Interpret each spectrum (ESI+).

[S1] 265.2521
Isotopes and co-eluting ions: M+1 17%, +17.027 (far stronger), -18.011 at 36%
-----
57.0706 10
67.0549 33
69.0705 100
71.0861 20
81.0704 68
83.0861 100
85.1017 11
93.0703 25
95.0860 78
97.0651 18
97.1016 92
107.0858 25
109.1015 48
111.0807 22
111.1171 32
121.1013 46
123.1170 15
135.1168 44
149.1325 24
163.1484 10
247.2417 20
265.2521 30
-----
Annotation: The ion is C18H33O+. Class: Fatty Acyls. Estimated probability 1.00. It comes off at 1.8 min. Collision energy 35.
Annotated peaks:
m/z 57.0706 C4H9+
m/z 67.0549 C5H7+
m/z 69.0705 C5H9+
m/z 71.0861 C5H11+
m/z 81.0704 C6H9+
m/z 83.0861 C6H11+
m/z 85.1017 C6H13+
m/z 93.0703 C7H9+
m/z 95.0860 C7H11+
m/z 97.0651 C6H9O+
m/z 97.1016 C7H13+
m/z 107.0858 C8H11+
m/z 109.1015 C8H13+
m/z 111.0807 C7H11O+
m/z 111.1171 C8H15+
m/z 121.1013 C9H13+
m/z 123.1170 C9H15+
m/z 135.1168 C10H15+
m/z 149.1325 C11H17+
m/z 163.1484 C12H19+
m/z 247.2417 C18H31+ (loss of H2O)
m/z 265.2521 C18H33O+ precursor

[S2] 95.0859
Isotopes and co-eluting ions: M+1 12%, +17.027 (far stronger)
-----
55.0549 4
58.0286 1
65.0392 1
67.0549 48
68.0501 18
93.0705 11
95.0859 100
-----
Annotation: The ion is C7H11+. Estimated probability 0.99. It comes off at 0.2 min. Collision energy 35.
Annotated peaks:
m/z 55.0549 C4H7+ (loss of C3H4)
m/z 67.0549 C5H7+ (loss of C2H4)
m/z 95.0859 C7H11+ precursor

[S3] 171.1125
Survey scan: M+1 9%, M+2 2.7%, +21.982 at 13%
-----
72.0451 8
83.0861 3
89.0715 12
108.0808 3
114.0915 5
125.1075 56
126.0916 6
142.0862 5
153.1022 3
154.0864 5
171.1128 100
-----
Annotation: The ion is C8H15N2O2+. Estimated probability 0.99. It comes off at 0.5 min. Collision energy 35.
Annotated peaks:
m/z 72.0451 C3H6NO+ (loss of C5H9NO)
m/z 83.0861 C6H11+ (loss of C2H4N2O2)
m/z 89.0715 C3H9N2O+ (loss of C5H6O)
m/z 108.0808 C7H10N+ (loss of CH5NO2)
m/z 114.0915 C6H12NO+ (loss of C2H3NO)
m/z 125.1075 C7H13N2+ (loss of CH2O2)
m/z 126.0916 C7H12NO+ (loss of CH3NO)
m/z 142.0862 C7H12NO2+ (loss of CH3N)
m/z 153.1022 C8H13N2O+ (loss of H2O)
m/z 154.0864 C8H12NO2+ (loss of NH3)
m/z 171.1128 C8H15N2O2+ precursor

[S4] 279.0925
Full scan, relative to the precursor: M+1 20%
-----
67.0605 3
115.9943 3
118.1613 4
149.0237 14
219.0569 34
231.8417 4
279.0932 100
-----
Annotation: Not annotated. It comes off at 1.5 min. Collision energy 35.

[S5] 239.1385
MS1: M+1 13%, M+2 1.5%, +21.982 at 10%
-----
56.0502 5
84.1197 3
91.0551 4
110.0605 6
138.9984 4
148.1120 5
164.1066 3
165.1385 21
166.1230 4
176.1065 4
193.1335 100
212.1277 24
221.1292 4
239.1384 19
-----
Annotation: The ion is C12H19N2O3+. Class: Carboxylic acids and derivatives. Estimated probability 0.98. It comes off at 0.6 min. Collision energy 35.
Structure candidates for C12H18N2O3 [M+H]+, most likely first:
O=C(O)C1C2CNCC(C2)C2CCCC(=O)N21 (0.04)
2-amino-6-(2-formyl-5-methylpyrrol-1-yl)hexanoic acid, Cc1ccc(C=O)n1CCCCC(N)C(=O)O (in silico) (0.04)
O=C(O)C1CC2(CN1)CC1(CCCC1)NC2=O (0.03)
other (0.89)
Annotated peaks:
m/z 56.0502 C3H6N+
m/z 110.0605 C6H8NO+
m/z 148.1120 C10H14N+ (loss of C2H5NO3)
m/z 165.1385 C10H17N2+ (loss of C2H2O3)
m/z 166.1230 C10H16NO+ (loss of C2H3NO2)
m/z 193.1335 C11H17N2O+ (loss of CH2O2)
m/z 212.1277 C11H18NO3+ (loss of HCN)
m/z 239.1384 C12H19N2O3+ precursor

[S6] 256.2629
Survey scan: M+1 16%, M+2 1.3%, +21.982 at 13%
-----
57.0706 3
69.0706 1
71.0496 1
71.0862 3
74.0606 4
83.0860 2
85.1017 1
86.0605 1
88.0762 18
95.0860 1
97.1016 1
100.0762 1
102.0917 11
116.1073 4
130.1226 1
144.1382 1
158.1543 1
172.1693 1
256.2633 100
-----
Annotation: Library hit: Palmitamide; C16H33NO; [M+H]+; C(N)(=O)CCCCCCCCCCCCCCC. Shorthand FA 16:0 amide. The spectrum does not place double bonds or branches. Class: Fatty Acyls. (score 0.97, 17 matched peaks). It comes off at 1.8 min. Collision energy 35.
Annotated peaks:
m/z 57.0706 C4H9+
m/z 69.0706 C5H9+
m/z 71.0496 C4H7O+
m/z 71.0862 C5H11+
m/z 74.0606 C3H8NO+
m/z 83.0860 C6H11+
m/z 85.1017 C6H13+
m/z 86.0605 C4H8NO+
m/z 88.0762 C4H10NO+
m/z 97.1016 C7H13+
m/z 100.0762 C5H10NO+
m/z 102.0917 C5H12NO+
m/z 116.1073 C6H14NO+
m/z 130.1226 C7H16NO+
m/z 144.1382 C8H18NO+
m/z 158.1543 C9H20NO+ (loss of C7H14)
m/z 172.1693 C10H22NO+ (loss of C6H12)
m/z 256.2633 C16H34NO+ precursor

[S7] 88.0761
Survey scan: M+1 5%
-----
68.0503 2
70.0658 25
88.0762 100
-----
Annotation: C4H10NO+; most likely C4H9NO as [M+H]+. No structure assigned. Estimated probability 0.97. It comes off at 0.7 min. Collision energy 35.
Structure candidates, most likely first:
2-(1-Aziridinyl)ethanol, OCCN1CC1 as [M+H]+ (0.09)
Morpholine, C1COCCN1 as [M+H]+ (0.06)
Diethanolamine, OCCNCCO as [M+H-H2O]+ (0.05)
pyrrolidin-3-ol, OC1CCNC1 as [M+H]+ (0.04)
other (0.76)
Annotated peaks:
m/z 70.0658 C4H8N+ (loss of H2O)
m/z 88.0762 C4H10NO+ precursor

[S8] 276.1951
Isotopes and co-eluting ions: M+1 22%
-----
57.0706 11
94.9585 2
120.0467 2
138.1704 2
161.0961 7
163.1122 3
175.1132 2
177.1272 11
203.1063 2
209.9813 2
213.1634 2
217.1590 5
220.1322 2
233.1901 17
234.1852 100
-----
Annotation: The ion is C17H26NO2+. Estimated probability 0.99. It comes off at 0.1 min. Collision energy 35.
Annotated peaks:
m/z 57.0706 C4H9+
m/z 161.0961 C11H13O+
m/z 177.1272 C12H17O+ (loss of C5H9NO)
m/z 217.1590 C15H21O+ (loss of C2H5NO)
m/z 233.1901 C16H25O+ (loss of HNCO)
m/z 234.1852 C15H24NO+ (loss of C2H2O)

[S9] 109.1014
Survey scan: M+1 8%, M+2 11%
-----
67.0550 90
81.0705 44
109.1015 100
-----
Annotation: The ion is C8H13+. May be an in-source fragment. Estimated probability 1.00. It comes off at 1.5 min. Collision energy 35.
Annotated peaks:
m/z 67.0550 C5H7+ (loss of C3H6)
m/z 81.0705 C6H9+ (loss of C2H4)
m/z 109.1015 C8H13+ precursor

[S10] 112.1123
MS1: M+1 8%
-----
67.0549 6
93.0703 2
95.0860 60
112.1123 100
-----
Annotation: The ion is C7H14N+. Estimated probability 1.00. It comes off at 0.0 min. Collision energy 35.
Annotated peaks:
m/z 67.0549 C5H7+ (loss of C2H7N)
m/z 95.0860 C7H11+ (loss of NH3)
m/z 112.1123 C7H14N+ precursor

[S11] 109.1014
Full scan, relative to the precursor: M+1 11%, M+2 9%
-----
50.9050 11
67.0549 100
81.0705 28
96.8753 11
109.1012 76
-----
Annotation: The ion is C8H13+. Estimated probability 1.00. It comes off at 1.1 min. Collision energy 35.
Structure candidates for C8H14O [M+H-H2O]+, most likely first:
sulcatone, CC(=O)CCC=C(C)C (0.06)
other (0.94)
Annotated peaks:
m/z 67.0549 C5H7+ (loss of C3H6)
m/z 81.0705 C6H9+ (loss of C2H4)
m/z 109.1012 C8H13+ precursor

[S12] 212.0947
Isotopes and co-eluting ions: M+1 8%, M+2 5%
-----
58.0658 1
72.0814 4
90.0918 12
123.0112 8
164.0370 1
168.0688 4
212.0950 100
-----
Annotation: The ion is C7H18NO4S+. Class: Organic sulfonic acids and derivatives. Estimated probability 1.00. It comes off at 0.1 min. Collision energy 35.
Annotated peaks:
m/z 58.0658 C3H8N+
m/z 72.0814 C4H10N+
m/z 90.0918 C4H12NO+
m/z 123.0112 C3H7O3S+ (loss of C4H11NO)
m/z 164.0370 C5H10NO3S+ (loss of C2H8O)
m/z 168.0688 C5H14NO3S+ (loss of C2H4O)
m/z 212.0950 C7H18NO4S+ precursor

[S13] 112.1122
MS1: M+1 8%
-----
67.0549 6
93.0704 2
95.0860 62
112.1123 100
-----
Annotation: The ion is C7H14N+. Estimated probability 1.00. It comes off at 0.4 min. Collision energy 35.
Annotated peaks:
m/z 67.0549 C5H7+ (loss of C2H7N)
m/z 95.0860 C7H11+ (loss of NH3)
m/z 112.1123 C7H14N+ precursor

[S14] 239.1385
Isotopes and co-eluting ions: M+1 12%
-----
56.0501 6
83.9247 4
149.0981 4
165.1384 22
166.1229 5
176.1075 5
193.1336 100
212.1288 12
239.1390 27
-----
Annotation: The ion is C12H19N2O3+. Class: Carboxylic acids and derivatives. Estimated probability 0.98. It comes off at 0.2 min. Collision energy 35.
Structure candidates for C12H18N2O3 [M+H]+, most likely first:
O=C(O)C1C2CNCC(C2)C2CCCC(=O)N21 (0.04)
2-amino-6-(2-formyl-5-methylpyrrol-1-yl)hexanoic acid, Cc1ccc(C=O)n1CCCCC(N)C(=O)O (in silico) (0.04)
O=C(O)C1CC2(CN1)CC1(CCCC1)NC2=O (0.03)
other (0.89)
Annotated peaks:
m/z 56.0501 C3H6N+
m/z 165.1384 C10H17N2+ (loss of C2H2O3)
m/z 166.1229 C10H16NO+ (loss of C2H3NO2)
m/z 176.1075 C11H14NO+ (loss of CH5NO2)
m/z 193.1336 C11H17N2O+ (loss of CH2O2)
m/z 212.1288 C11H18NO3+ (loss of HCN)
m/z 239.1390 C12H19N2O3+ precursor

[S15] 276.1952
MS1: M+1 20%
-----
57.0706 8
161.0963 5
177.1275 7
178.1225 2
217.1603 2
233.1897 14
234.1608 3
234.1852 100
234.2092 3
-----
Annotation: The ion is C17H26NO2+. Estimated probability 0.99. It comes off at 0.5 min. Collision energy 35.
Annotated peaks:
m/z 57.0706 C4H9+
m/z 161.0963 C11H13O+
m/z 177.1275 C12H17O+ (loss of C5H9NO)
m/z 233.1897 C16H25O+ (loss of HNCO)
m/z 234.1852 C15H24NO+ (loss of C2H2O)

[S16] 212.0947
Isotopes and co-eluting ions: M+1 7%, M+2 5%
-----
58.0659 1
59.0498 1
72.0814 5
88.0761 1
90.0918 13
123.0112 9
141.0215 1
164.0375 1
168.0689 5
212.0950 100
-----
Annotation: The ion is C7H18NO4S+. Class: Organic sulfonic acids and derivatives. Estimated probability 1.00. It comes off at 0.5 min. Collision energy 35.
Annotated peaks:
m/z 58.0659 C3H8N+
m/z 59.0498 C3H7O+
m/z 72.0814 C4H10N+
m/z 90.0918 C4H12NO+
m/z 123.0112 C3H7O3S+ (loss of C4H11NO)
m/z 164.0375 C5H10NO3S+ (loss of C2H8O)
m/z 168.0689 C5H14NO3S+ (loss of C2H4O)
m/z 212.0950 C7H18NO4S+ precursor

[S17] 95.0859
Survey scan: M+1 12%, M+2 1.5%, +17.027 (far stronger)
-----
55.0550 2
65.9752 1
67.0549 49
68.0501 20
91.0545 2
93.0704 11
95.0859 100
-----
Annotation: The ion is C7H11+. Estimated probability 0.99. It comes off at 0.6 min. Collision energy 35.
Annotated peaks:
m/z 55.0550 C4H7+ (loss of C3H4)
m/z 67.0549 C5H7+ (loss of C2H4)
m/z 95.0859 C7H11+ precursor

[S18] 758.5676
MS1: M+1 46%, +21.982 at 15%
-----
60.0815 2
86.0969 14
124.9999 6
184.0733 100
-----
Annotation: [M+H]+ of PC 34:2, C42H80NO8P (rule-based lipid annotation). It comes off at 1.7 min. Collision energy 35.
Annotated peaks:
m/z 86.0969 C5H12N+
m/z 124.9999 C2H6O4P+
m/z 184.0733 C5H15NO4P+

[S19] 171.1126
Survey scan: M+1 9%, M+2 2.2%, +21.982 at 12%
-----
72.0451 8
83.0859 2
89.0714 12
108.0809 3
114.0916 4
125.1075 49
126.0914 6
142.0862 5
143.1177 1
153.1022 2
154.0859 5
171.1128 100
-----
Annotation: The ion is C8H15N2O2+. Estimated probability 0.99. It comes off at 0.1 min. Collision energy 35.
Annotated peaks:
m/z 72.0451 C3H6NO+ (loss of C5H9NO)
m/z 83.0859 C6H11+ (loss of C2H4N2O2)
m/z 89.0714 C3H9N2O+ (loss of C5H6O)
m/z 108.0809 C7H10N+ (loss of CH5NO2)
m/z 114.0916 C6H12NO+ (loss of C2H3NO)
m/z 125.1075 C7H13N2+ (loss of CH2O2)
m/z 126.0914 C7H12NO+ (loss of CH3NO)
m/z 142.0862 C7H12NO2+ (loss of CH3N)
m/z 153.1022 C8H13N2O+ (loss of H2O)
m/z 154.0859 C8H12NO2+ (loss of NH3)
m/z 171.1128 C8H15N2O2+ precursor

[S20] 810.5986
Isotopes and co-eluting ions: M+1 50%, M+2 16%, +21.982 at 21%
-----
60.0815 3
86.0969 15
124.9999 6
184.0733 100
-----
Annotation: [M+H]+ of PC 38:4, C46H84NO8P (rule-based lipid annotation). It comes off at 1.7 min. Collision energy 35.
Annotated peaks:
m/z 86.0969 C5H12N+
m/z 124.9999 C2H6O4P+
m/z 184.0733 C5H15NO4P+

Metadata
Organism or sample type: Mus musculus
Instrument: Thermo Q Exactive Orbitrap
Genotype: wild type
Material: placenta
Method: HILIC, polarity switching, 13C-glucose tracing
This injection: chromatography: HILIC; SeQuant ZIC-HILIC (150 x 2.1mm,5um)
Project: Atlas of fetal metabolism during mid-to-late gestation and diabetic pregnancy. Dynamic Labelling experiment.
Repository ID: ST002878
